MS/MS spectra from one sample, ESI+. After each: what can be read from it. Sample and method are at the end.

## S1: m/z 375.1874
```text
70.0288(181) C3H4NO+;
70.0653(396) C4H8N+;
72.0810(615) C4H10N+;
84.0445(742) C4H6NO+;
84.0809(403) C5H10N+;
86.0965(999) C5H12N+;
87.0554(307) C3H7N2O+;
102.0550(501) C4H8NO2+;
129.1022(240) C6H13N2O+;
132.1021(185) C6H14NO2+;
136.0394(162) C7H6NO2+;
157.0611(144) C6H9N2O3+;
173.1291(262) C8H17N2O2+;
175.1081(165) C7H15N2O3+;
181.0608(208) C8H9N2O3+;
216.0984(413) C8H14N3O4+;
226.0831(305) C9H12N3O4+;
244.0934(650) C9H14N3O5+
```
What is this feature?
C15H27N4O7+; most likely C15H26N4O7 as [M+H]+. No structure assigned. RT 95 s.

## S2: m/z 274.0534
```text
57.0702(254);
70.0653(422);
71.0856(100);
88.0757(622);
102.0914(162);
106.0863(341);
182.0602(100) C12H8NO+ loss of C2H4O2S;
194.0602(48) C13H8NO+ loss of CH4O2S;
228.0479(999) C13H10NOS+ loss of CH2O2;
256.0429(100) C14H10NO2S+ loss of H2O;
256.2636(262);
274.0536(263) precursor
```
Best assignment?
Level 4: C14H11NO3S | [M+H]+. RT 162 s.

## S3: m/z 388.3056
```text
60.0811(98) C3H10N+;
69.0700(43) C5H9+;
70.0653(48) C4H8N+;
85.0285(999) C4H5O2+;
177.0120(43);
203.0277(121);
205.0224(97);
346.9212(64);
388.3057(652) precursor
```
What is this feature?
CAR 14:0;O, C21H41NO5, [M+H]+; acylcarnitine by its class-specific fragments. RT 166 s.

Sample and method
Sample origin: Mus musculus
Instrument: Q Exactive
Material: large intestine tissue
Health: Chagas disease
Treatment: Trypanosoma cruzi infection
Time: 12 days post infection
Setting: 7.5 cm from anus
Method: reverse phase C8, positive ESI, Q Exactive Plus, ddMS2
Project: Mice GIMap Large-Intestine Positive
